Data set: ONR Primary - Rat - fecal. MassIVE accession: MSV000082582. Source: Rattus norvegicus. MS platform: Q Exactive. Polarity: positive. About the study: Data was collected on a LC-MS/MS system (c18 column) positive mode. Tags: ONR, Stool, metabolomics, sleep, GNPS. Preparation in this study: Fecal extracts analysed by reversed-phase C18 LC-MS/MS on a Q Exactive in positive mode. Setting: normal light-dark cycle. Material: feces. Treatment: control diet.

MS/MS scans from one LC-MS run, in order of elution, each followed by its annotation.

{"title": 1, "retention_time_s": 307, "parent_mz": 207.1379, "precursor_charge": "1+", "mz": [55.0547, 81.0701, 84.9599, 91.0543, 93.0700, 99.0440, 105.0700, 107.0856, 119.0856, 133.1013, 143.9968, 145.1012, 147.1169, 148.1202, 161.1326, 171.1168, 189.1275, 207.1381], "rel_int": [54, 37, 114, 37, 102, 47, 158, 114, 203, 82, 41, 98, 999, 60, 115, 82, 154, 160], "ann": ["C4H7+ (loss of C9H12O2)", "", "", "", "C7H9+ (loss of C6H10O2)", "C5H7O2+ (loss of C8H12)", "C8H9+ (loss of C5H10O2)", "C8H11+ (loss of C5H8O2)", "C9H11+ (loss of C4H8O2)", "C10H13+ (loss of C3H6O2)", "", "C11H13+ (loss of C2H6O2)", "C11H15+ (loss of C2H4O2)", "", "C12H17+ (loss of CH2O2)", "C13H15+ (loss of 2 H2O)", "C13H17O+ (loss of H2O)", "C13H19O2+ precursor"]}
Annotation: The ion is C13H19O2+.

{"title": 2, "retention_time_s": 307, "parent_mz": 147.1164, "precursor_charge": "1+", "mz": [55.0548, 64.9278, 67.0546, 69.0703, 79.0545, 81.0701, 91.0543, 93.0699, 105.0700, 106.0729, 119.0856, 120.0892, 123.9645, 145.1013, 147.1169], "rel_int": [31, 23, 46, 23, 44, 42, 239, 30, 654, 29, 467, 27, 131, 38, 999], "ann": ["C4H7+ (loss of C7H8)", "", "C5H7+ (loss of C6H8)", "", "C6H7+ (loss of C5H8)", "C6H9+ (loss of C5H6)", "C7H7+ (loss of C4H8)", "C7H9+ (loss of C4H6)", "C8H9+ (loss of C3H6)", "", "C9H11+ (loss of C2H4)", "", "", "", "C11H15+ precursor"]}
Annotation: The ion is C11H15+.

{"title": 3, "retention_time_s": 307, "parent_mz": 289.2157, "precursor_charge": "1+", "mz": [81.0701, 93.0700, 95.0855, 107.0856, 109.1013, 119.0857, 121.1012, 133.1013, 135.1167, 147.1168, 149.1328, 161.1326, 175.1483, 181.1219, 189.1642, 193.1220, 271.2059, 289.2160], "rel_int": [154, 84, 309, 214, 169, 126, 201, 128, 85, 263, 175, 150, 127, 76, 83, 97, 102, 999], "ann": ["C6H9+", "C7H9+ (loss of C12H20O2)", "C7H11+ (loss of C12H18O2)", "C8H11+ (loss of C11H18O2)", "C8H13+ (loss of C11H16O2)", "C9H11+ (loss of C10H18O2)", "C9H13+ (loss of C10H16O2)", "C10H13+ (loss of C9H16O2)", "C10H15+ (loss of C9H14O2)", "C11H15+ (loss of C8H14O2)", "C11H17+ (loss of C8H12O2)", "C12H17+ (loss of C7H12O2)", "C13H19+ (loss of C6H10O2)", "C11H17O2+ (loss of C8H12)", "C14H21+ (loss of C5H8O2)", "C12H17O2+ (loss of C7H12)", "C19H27O+ (loss of H2O)", "C19H29O2+ precursor"]}
Annotation: The ion is C19H29O2+.

{"title": 4, "retention_time_s": 308, "parent_mz": 203.1428, "precursor_charge": "1+", "mz": [81.0701, 93.0700, 95.0856, 105.0699, 107.0856, 109.1013, 119.0857, 121.1012, 133.1013, 143.0856, 145.1013, 147.1169, 157.1012, 159.1170, 161.1329, 175.1483, 185.1326, 203.1434], "rel_int": [300, 223, 599, 233, 524, 335, 225, 461, 271, 337, 128, 575, 102, 255, 272, 231, 570, 999], "ann": ["C6H9+ (loss of C8H10O)", "C7H9+ (loss of C7H10O)", "C7H11+ (loss of C7H8O)", "C8H9+ (loss of C6H10O)", "C8H11+ (loss of C6H8O)", "C8H13+ (loss of C6H6O)", "C9H11+ (loss of C5H8O)", "C9H13+ (loss of C5H6O)", "C10H13+ (loss of C4H6O)", "C11H11+ (loss of C3H8O)", "C11H13+ (loss of C3H6O)", "C11H15+ (loss of C3H4O)", "C12H13+ (loss of C2H6O)", "C12H15+ (loss of C2H4O)", "C12H17+ (loss of C2H2O)", "C13H19+ (loss of CO)", "C14H17+ (loss of H2O)", "C14H19O+ precursor"]}
Annotation: The ion is C14H19O+.

{"title": 5, "retention_time_s": 308, "parent_mz": 105.0696, "precursor_charge": "1+", "mz": [53.0392, 58.0656, 65.0390, 79.0545, 95.0492, 103.0543, 105.0700], "rel_int": [39, 12, 10, 222, 31, 143, 999], "ann": ["C4H5+ (loss of C4H4)", "", "C5H5+ (loss of C3H4)", "C6H7+ (loss of C2H2)", "", "", "C8H9+ precursor"]}
Annotation: The ion is C8H9+.

{"title": 6, "retention_time_s": 308, "parent_mz": 785.5916, "precursor_charge": "1+", "mz": [81.0701, 95.0855, 121.1013, 133.1014, 135.1168, 147.1174, 149.1327, 161.1326, 175.1486, 181.1226, 189.1638, 215.1799, 221.1541, 247.1679, 275.2005, 339.2696, 357.2792, 358.2829], "rel_int": [252, 53, 40, 41, 136, 68, 64, 189, 101, 44, 54, 55, 106, 38, 78, 57, 999, 108], "ann": ["C6H9+", "C7H11+", "C9H13+", "C10H13+", "C10H15+", "C11H15+", "C11H17+", "C12H17+", "C13H19+", "C11H17O2+", "C14H21+", "C16H23+", "C14H21O2+", "", "C18H27O2+", "C24H35O+", "C24H37O2+", ""]}
Annotation: The ion is C48H81O8+. Likely class: Steroids and steroid derivatives.
Structure candidates for C24H40O4 [2M+H]+, most likely first: Hyodeoxycholic acid, CC(CCC(=O)O)C1CCC2C3CC(O)C4CC(O)CCC4(C)C3CCC12C: 30% | ChenoDeoxyCholic acid, CC(CCC(=O)O)C1CCC2C3C(O)CC4CC(O)CCC4(C)C3CCC12C: 12% | CC(CCC(=O)O)C1CCC2C3CCC4CC(O)CCC4(C)C3C(O)CC12C: 4% | something else: 54%

{"title": 7, "retention_time_s": 309, "parent_mz": 180.1017, "precursor_charge": "1+", "mz": [56.9653, 97.9914, 107.0730, 108.0810, 110.0965, 116.0019, 116.9720, 120.0808, 121.0887, 134.0964, 135.1047, 136.1122, 138.0914, 162.0914, 180.1020], "rel_int": [20, 11, 8, 5, 25, 5, 7, 137, 89, 22, 6, 36, 148, 63, 999], "ann": ["", "", "", "", "C7H12N+ (loss of C3H2O2)", "", "", "C8H10N+ (loss of C2H4O2)", "C8H11N+•", "C9H12N+ (loss of CH2O2)", "", "C9H14N+ (loss of CO2)", "C8H12NO+ (loss of C2H2O)", "C10H12NO+ (loss of H2O)", "C10H14NO2+ precursor"]}
Annotation: The ion is C10H14NO2+.

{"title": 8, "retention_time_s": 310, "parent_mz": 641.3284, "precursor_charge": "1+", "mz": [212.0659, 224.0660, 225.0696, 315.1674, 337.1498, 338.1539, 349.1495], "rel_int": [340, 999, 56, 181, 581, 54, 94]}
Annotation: Unassigned.

{"title": 9, "retention_time_s": 310, "parent_mz": 271.2051, "precursor_charge": "1+", "mz": [95.0856, 107.0862, 109.1017, 113.0967, 121.1017, 125.0966, 147.1175, 149.0960, 169.1021, 185.1332, 189.1281, 197.1332, 199.1482, 201.1283, 229.1587, 243.2107, 253.1961, 271.2061], "rel_int": [94, 76, 251, 251, 240, 112, 216, 460, 256, 114, 202, 290, 329, 97, 82, 89, 277, 999], "ann": ["C7H11+ (loss of C12H16O)", "C8H11+ (loss of C11H16O)", "C8H13+ (loss of C11H14O)", "C7H13O+ (loss of C12H14)", "C9H13+ (loss of C10H14O)", "C8H13O+ (loss of C11H14)", "C11H15+ (loss of C8H12O)", "C10H13O+ (loss of C9H14)", "C13H13+ (loss of C6H14O)", "C14H17+ (loss of C5H10O)", "C13H17O+ (loss of C6H10)", "C15H17+ (loss of C4H10O)", "C15H19+ (loss of C4H8O)", "C14H17O+ (loss of C5H10)", "C16H21O+ (loss of C3H6)", "C18H27+ (loss of CO)", "C19H25+ (loss of H2O)", "C19H27O+ precursor"]}
Annotation: The ion is C19H27O+.

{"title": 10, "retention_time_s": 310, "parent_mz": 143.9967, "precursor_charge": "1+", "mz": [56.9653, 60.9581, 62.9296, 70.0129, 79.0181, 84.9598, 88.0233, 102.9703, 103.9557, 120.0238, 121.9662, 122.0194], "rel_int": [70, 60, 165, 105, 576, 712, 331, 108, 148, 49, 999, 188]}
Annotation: Unknown.

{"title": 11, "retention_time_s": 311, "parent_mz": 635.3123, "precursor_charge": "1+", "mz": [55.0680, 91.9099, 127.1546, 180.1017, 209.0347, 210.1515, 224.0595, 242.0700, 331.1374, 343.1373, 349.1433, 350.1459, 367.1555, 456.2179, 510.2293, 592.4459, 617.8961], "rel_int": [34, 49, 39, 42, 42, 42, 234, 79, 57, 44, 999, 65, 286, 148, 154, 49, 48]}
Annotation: Not annotated.

{"title": 12, "retention_time_s": 311, "parent_mz": 285.1848, "precursor_charge": "1+", "mz": [67.0547, 81.0702, 93.0702, 95.0855, 109.1013, 121.1014, 131.0856, 133.1012, 143.0858, 157.1015, 163.0755, 169.1015, 183.1175, 189.0911, 203.1067, 215.1074, 239.1795, 285.1850], "rel_int": [63, 67, 63, 135, 475, 54, 999, 537, 175, 203, 270, 64, 74, 94, 120, 88, 272, 725], "ann": ["C5H7+", "C6H9+", "C7H9+ (loss of C12H16O2)", "C7H11+ (loss of C12H14O2)", "C8H13+ (loss of C11H12O2)", "C9H13+ (loss of C10H12O2)", "C10H11+ (loss of C9H14O2)", "C10H13+ (loss of C9H12O2)", "C11H11+ (loss of C8H14O2)", "C12H13+ (loss of C7H12O2)", "C10H11O2+ (loss of C9H14)", "C13H13+ (loss of C6H12O2)", "C14H15+ (loss of C5H10O2)", "C12H13O2+ (loss of C7H12)", "C13H15O2+ (loss of C6H10)", "C14H15O2+ (loss of C5H10)", "C18H23+ (loss of CH2O2)", "C19H25O2+ precursor"]}
Annotation: The ion is C19H25O2+.

{"title": 13, "retention_time_s": 312, "parent_mz": 391.2839, "precursor_charge": "1+", "mz": [95.0856, 105.0699, 107.0856, 133.1012, 135.1168, 145.1013, 147.1168, 159.1169, 161.1325, 173.1326, 199.1480, 213.1640, 215.1796, 309.2574, 327.2681, 337.2525, 355.2633, 373.2738], "rel_int": [177, 201, 197, 247, 159, 218, 296, 583, 266, 160, 190, 169, 194, 309, 348, 302, 999, 885], "ann": ["C7H11+", "C8H9+", "C8H11+", "C10H13+", "C10H15+", "C11H13+", "C11H15+", "C12H15+", "C12H17+", "C13H17+", "C15H19+ (loss of C9H20O4)", "C16H21+ (loss of C8H18O4)", "C16H23+ (loss of C8H16O4)", "C23H33+ (loss of CH6O4)", "C23H35O+ (loss of CH2O2 + H2O)", "C24H33O+ (loss of 3 H2O)", "C24H35O2+ (loss of 2 H2O)", "C24H37O3+ (loss of H2O)"]}
Annotation: The ion is C24H39O4+. Likely class: Steroids and steroid derivatives.

{"title": 14, "retention_time_s": 314, "parent_mz": 348.2171, "precursor_charge": "1+", "mz": [95.0859, 109.1013, 157.1024, 189.0920, 203.1066, 204.1104, 215.1081, 239.1793, 285.1850, 286.1899, 348.2179], "rel_int": [32, 234, 42, 107, 528, 37, 39, 165, 999, 39, 130], "ann": ["", "C8H13+", "", "C12H13O2+ (loss of C8H17NO2)", "C13H15O2+ (loss of C7H15NO2)", "", "", "C18H23+ (loss of C2H7NO4)", "C19H25O2+ (loss of CH5NO2)", "", "C20H30NO4+ precursor"]}
Annotation: Likely formula C20H26O4 ([M+NH4]+, ion C20H30NO4+). Likely class: Prenol lipids.
Structure candidates for C20H26O4 [M+NH4]+, most likely first: CC(C(=O)O)c1ccc2c(c1)CCC1C(C)(C(=O)O)CCCC21C: 36% | something else: 64%

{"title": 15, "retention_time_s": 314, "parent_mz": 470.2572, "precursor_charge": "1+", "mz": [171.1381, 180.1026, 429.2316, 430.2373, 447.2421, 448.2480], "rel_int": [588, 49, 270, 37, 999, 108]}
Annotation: No confident match or formula.

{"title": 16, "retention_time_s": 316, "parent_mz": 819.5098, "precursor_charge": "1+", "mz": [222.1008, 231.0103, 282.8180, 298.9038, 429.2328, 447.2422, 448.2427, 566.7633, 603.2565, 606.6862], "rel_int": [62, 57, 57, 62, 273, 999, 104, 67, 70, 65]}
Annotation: Unknown.

{"title": 17, "retention_time_s": 317, "parent_mz": 448.3239, "precursor_charge": "1+", "mz": [75.0266, 81.0702, 92.0530, 95.0856, 107.0854, 135.1169, 147.1172, 149.1328, 161.1326, 174.0951, 175.1483, 189.1631, 201.1631, 215.1799, 321.2587, 339.2679, 430.3141, 448.3216], "rel_int": [999, 97, 252, 47, 86, 47, 49, 47, 94, 80, 97, 43, 92, 88, 83, 143, 536, 214], "ann": ["C3H7S+", "C6H9+", "C3H10NS+", "C7H11+", "C8H11+", "C10H15+", "C11H15+", "C11H17+", "C12H17+", "C8H16NOS+", "C13H19+", "C14H21+", "C15H21+", "C16H23+", "C24H33+ (loss of C3H13NO2S)", "C24H35O+ (loss of C3H11NOS)", "C27H44NOS+ (loss of H2O)", "C27H46NO2S+ precursor"]}
Annotation: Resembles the [M+H-H2O]+ spectrum of Met-CDCA (CSCCC(NC(=O)CCC(C)C1CCC2C3C(O)CC4CC(O)CCC4(C)C3CCC12C)C(=O)O, m/z 506.3299); the precursor differs by -C2H2O2. Ion formula C27H46NO2S+. The formula is firmer than the structure.

{"title": 18, "retention_time_s": 318, "parent_mz": 279.2310, "precursor_charge": "1+", "mz": [67.0546, 69.0704, 80.9482, 81.0701, 93.0705, 95.0855, 107.0861, 109.1014, 121.1014, 123.1169, 135.1168, 137.1325, 149.1337, 171.1176, 206.1150, 215.1203, 224.1248, 279.2341], "rel_int": [687, 126, 101, 994, 85, 999, 289, 442, 172, 157, 147, 110, 104, 91, 944, 292, 368, 324], "ann": ["C5H7+", "C5H9+", "", "C6H9+ (loss of C12H22O2)", "C7H9+ (loss of C11H22O2)", "C7H11+ (loss of C11H20O2)", "C8H11+ (loss of C10H20O2)", "C8H13+ (loss of C10H18O2)", "C9H13+ (loss of C9H18O2)", "C9H15+ (loss of C9H16O2)", "C10H15+ (loss of C8H16O2)", "C10H17+ (loss of C8H14O2)", "", "", "", "", "", "C18H31O2+ precursor"]}
Annotation: The ion is C18H31O2+. Likely class: Fatty Acyls.

{"title": 19, "retention_time_s": 319, "parent_mz": 171.1490, "precursor_charge": "1+", "mz": [55.0547, 57.0704, 72.0447, 72.9376, 83.0859, 88.9528, 89.0710, 89.9399, 100.1119, 106.9636, 107.9508, 125.9613, 130.9665, 143.0851, 148.9772, 171.1496], "rel_int": [45, 38, 530, 32, 124, 230, 872, 110, 49, 37, 103, 118, 222, 66, 601, 999], "ann": ["C4H7+ (loss of C5H12N2O)", "C4H9+ (loss of C5H10N2O)", "C3H6NO+ (loss of C6H13N)", "", "C6H11+ (loss of C3H8N2O)", "", "C3H9N2O+ (loss of C6H10)", "", "C6H14N+ (loss of C3H5NO)", "", "", "", "", "", "", "C9H19N2O+ precursor"]}
Annotation: The ion is C9H19N2O+.
Structure candidates for C9H18N2O [M+H]+, most likely first: 3-Cyclohexyl-1,1-dimethylurea, CN(C)C(=O)NC1CCCCC1: 37% | something else: 63%

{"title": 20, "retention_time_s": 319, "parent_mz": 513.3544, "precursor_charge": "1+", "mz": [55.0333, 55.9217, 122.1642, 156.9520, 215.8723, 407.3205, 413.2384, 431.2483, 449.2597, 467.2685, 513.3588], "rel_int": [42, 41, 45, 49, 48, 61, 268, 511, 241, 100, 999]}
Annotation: Unknown.

{"title": 21, "retention_time_s": 322, "parent_mz": 261.1483, "precursor_charge": "1+", "mz": [90.9772, 95.0853, 119.0857, 131.9743, 135.0809, 173.1324, 183.1166, 197.1317, 201.1275, 215.1443, 225.1307, 229.7499, 243.1384, 261.1488], "rel_int": [92, 101, 118, 69, 71, 77, 100, 106, 371, 76, 83, 67, 140, 999], "ann": ["", "C7H11+ (loss of C9H10O3)", "C9H11+ (loss of C7H10O3)", "", "C9H11O+ (loss of C7H10O2)", "C13H17+ (loss of C3H4O3)", "C14H15+ (loss of C2H6O3)", "C15H17+ (loss of CH2O2 + H2O)", "C14H17O+ (loss of C2H4O2)", "", "", "", "C16H19O2+ (loss of H2O)", "C16H21O3+ precursor"]}
Annotation: The ion is C16H21O3+.

{"title": 22, "retention_time_s": 323, "parent_mz": 325.2525, "precursor_charge": "1+", "mz": [79.0545, 81.0700, 93.0699, 95.0859, 107.0856, 109.1013, 121.1015, 145.1008, 147.1166, 159.1170, 161.1338, 163.1481, 173.1326, 201.8073, 215.1796, 217.1611, 307.2405, 325.2527], "rel_int": [32, 42, 33, 138, 116, 65, 121, 41, 57, 111, 34, 41, 49, 32, 763, 38, 52, 999], "ann": ["C6H7+", "C6H9+", "C7H9+", "C7H11+", "C8H11+", "C8H13+", "C9H13+", "C11H13+ (loss of C12H20O)", "C11H15+ (loss of C12H18O)", "C12H15+ (loss of C11H18O)", "", "C12H19+ (loss of C11H14O)", "C13H17+ (loss of C10H16O)", "", "C16H23+ (loss of C7H10O)", "", "", "C23H33O+ precursor"]}
Annotation: The ion is C23H33O+.

{"title": 23, "retention_time_s": 325, "parent_mz": 408.3106, "precursor_charge": "1+", "mz": [81.0703, 95.0857, 121.1015, 145.1014, 149.1328, 199.1490, 201.1650, 213.1647, 215.1805, 245.1542, 309.2574, 310.2611, 337.2518, 355.2635, 356.2668, 373.2745, 374.2781, 391.2849], "rel_int": [68, 60, 63, 352, 132, 71, 110, 60, 102, 78, 999, 118, 251, 673, 100, 679, 102, 186], "ann": ["C6H9+", "C7H11+", "C9H13+", "C11H13+", "C11H17+", "C15H19+", "", "C16H21+ (loss of C8H21NO4)", "C16H23+ (loss of C8H19NO4)", "", "C23H33+ (loss of CH9NO4)", "", "C24H33O+ (loss of H9NO3)", "C24H35O2+ (loss of 2 H2O + NH3)", "", "C24H37O3+ (loss of H2O + NH3)", "", "C24H39O4+ (loss of NH3)"]}
Annotation: C24H38O4, [M+NH4]+: 12-Ketolithocholic acid or an isomer (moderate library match). CC(CCC(=O)O)C1CCC2C3CCC4CC(O)CCC4(C)C3CC(=O)C12C. (Steroids and steroid derivatives)

{"title": 24, "retention_time_s": 326, "parent_mz": 301.1787, "precursor_charge": "1+", "mz": [81.0699, 95.0858, 109.1013, 117.0703, 121.1012, 123.1167, 131.0855, 133.1012, 143.0857, 147.1171, 159.1170, 171.1158, 173.0963, 173.1325, 193.1241, 255.1745, 255.2102, 301.1796], "rel_int": [26, 132, 537, 40, 48, 46, 648, 91, 88, 90, 32, 29, 35, 91, 42, 426, 170, 999], "ann": ["C6H9+", "C7H11+", "C8H13+ (loss of C11H12O3)", "C9H9+ (loss of C10H16O3)", "C9H13+ (loss of C10H12O3)", "C9H15+ (loss of C10H10O3)", "C10H11+ (loss of C9H14O3)", "C10H13+ (loss of C9H12O3)", "C11H11+ (loss of C8H14O3)", "C11H15+ (loss of C8H10O3)", "C12H15+ (loss of C7H10O3)", "", "C12H13O+ (loss of C7H12O2)", "C13H17+ (loss of C6H8O3)", "", "C18H23O+ (loss of CH2O2)", "", "C19H25O3+ precursor"]}
Annotation: Likely formula C19H24O3 ([M+H]+, ion C19H25O3+). Likely class: Prenol lipids.
Structure candidates for C19H24O3 [M+H]+, most likely first: Angustanoic acid G, CC(=O)c1ccc2c(c1)CCC1C(C)(C(=O)O)CCCC21C: 49% | something else: 51%

{"title": 25, "retention_time_s": 326, "parent_mz": 355.2631, "precursor_charge": "1+", "mz": [81.0701, 95.0855, 107.0855, 109.1012, 145.1012, 147.1168, 149.1326, 159.1169, 199.1482, 201.1638, 213.1638, 215.1796, 227.1793, 245.1535, 309.2573, 310.2606, 337.2525, 355.2633], "rel_int": [52, 53, 54, 47, 528, 75, 236, 66, 92, 48, 73, 62, 46, 53, 999, 134, 119, 655], "ann": ["C6H9+", "C7H11+", "C8H11+", "C8H13+", "C11H13+", "C11H15+", "C11H17+", "C12H15+ (loss of C12H20O2)", "C15H19+ (loss of C9H16O2)", "C15H21+ (loss of C9H14O2)", "C16H21+ (loss of C8H14O2)", "C16H23+ (loss of C8H12O2)", "C17H23+ (loss of C7H12O2)", "C16H21O2+ (loss of C8H14)", "C23H33+ (loss of CH2O2)", "", "C24H33O+ (loss of H2O)", "C24H35O2+ precursor"]}
Annotation: The ion is C24H35O2+. Likely class: Steroids and steroid derivatives.

{"title": 26, "retention_time_s": 327, "parent_mz": 337.2521, "precursor_charge": "1+", "mz": [81.0702, 95.0857, 107.0855, 131.0858, 143.0857, 145.1011, 147.1167, 159.1173, 169.1012, 199.1480, 209.1324, 225.1644, 227.1437, 237.1641, 255.1749, 309.2570, 319.2418, 337.2532], "rel_int": [86, 128, 79, 96, 79, 121, 85, 78, 80, 89, 185, 78, 129, 120, 181, 254, 365, 999], "ann": ["C6H9+", "C7H11+", "C8H11+", "C10H11+", "C11H11+ (loss of C13H22O)", "C11H13+ (loss of C13H20O)", "C11H15+ (loss of C13H18O)", "C12H15+ (loss of C12H18O)", "C13H13+ (loss of C11H20O)", "C15H19+ (loss of C9H14O)", "C16H17+ (loss of C8H16O)", "C17H21+ (loss of C7H12O)", "C16H19O+ (loss of C8H14)", "C18H21+ (loss of C6H12O)", "C18H23O+ (loss of C6H10)", "C23H33+ (loss of CO)", "C24H31+ (loss of H2O)", "C24H33O+ precursor"]}
Annotation: The ion is C24H33O+. Possibly an in-source product of 23.

{"title": 27, "retention_time_s": 329, "parent_mz": 371.2580, "precursor_charge": "1+", "mz": [105.0700, 107.0856, 119.0856, 133.1011, 145.1012, 147.1169, 159.1171, 161.1325, 165.1275, 199.1481, 211.1484, 213.1637, 307.2414, 325.2525, 326.2560, 335.2363, 353.2478, 371.2581], "rel_int": [77, 75, 85, 75, 358, 999, 79, 113, 102, 126, 95, 97, 155, 951, 111, 94, 188, 400], "ann": ["C8H9+", "C8H11+", "C9H11+", "C10H13+", "C11H13+", "C11H15+", "C12H15+", "C12H17+", "C11H17O+", "C15H19+ (loss of C9H16O3)", "C16H19+ (loss of C8H16O3)", "C16H21+ (loss of C8H14O3)", "C23H31+ (loss of CH2O2 + H2O)", "C23H33O+ (loss of CH2O2)", "", "C24H31O+ (loss of 2 H2O)", "C24H33O2+ (loss of H2O)", "C24H35O3+ precursor"]}
Annotation: The ion is C24H35O3+. Likely class: Steroids and steroid derivatives.

{"title": 28, "retention_time_s": 330, "parent_mz": 415.3199, "precursor_charge": "1+", "mz": [69.0702, 80.9475, 81.0700, 95.0859, 107.0857, 109.1010, 115.9323, 118.0924, 135.1174, 159.1172, 185.1343, 287.2008, 295.8112, 329.3250, 348.7388, 371.2701, 397.3126, 415.3218], "rel_int": [156, 73, 98, 86, 126, 81, 79, 69, 116, 77, 80, 999, 74, 86, 69, 98, 165, 434], "ann": ["C5H9+", "", "C6H9+", "C7H11+", "C8H11+", "C8H13+", "", "", "C10H15+", "C12H15+", "", "C19H27O2+ (loss of C8H16O)", "", "", "", "", "", "C27H43O3+ precursor"]}
Annotation: The ion is C27H43O3+.
Structure candidates, most likely first: CC(C)CCC(=O)C(C)C1CCC2C3CC=C4CC(O)CC(=O)C4(C)C3CCC12C as [M+H]+: 13% | CC(C)CCCC(C)(O)C1C(O)CC2C3CCC4=CC(=O)CCC4(C)C3CCC21CO as [M+H-H2O]+: 4% | something else: 83%

{"title": 29, "retention_time_s": 331, "parent_mz": 406.2949, "precursor_charge": "1+", "mz": [145.1018, 147.1168, 161.1332, 199.1494, 211.1476, 307.2427, 325.2524, 326.2567, 335.2369, 353.2478, 371.2582, 371.3036, 372.2618, 389.2687], "rel_int": [97, 224, 34, 33, 31, 89, 664, 102, 67, 187, 999, 36, 139, 217], "ann": ["C11H13+", "C11H15+", "", "", "", "C23H31+ (loss of CH9NO4)", "C23H33O+ (loss of CH7NO3)", "", "C24H31O+ (loss of H9NO3)", "C24H33O2+ (loss of 2 H2O + NH3)", "C24H35O3+ (loss of H2O + NH3)", "", "", "C24H37O4+ (loss of NH3)"]}
Annotation: The ion is C24H40NO4+. Likely class: Steroids and steroid derivatives.
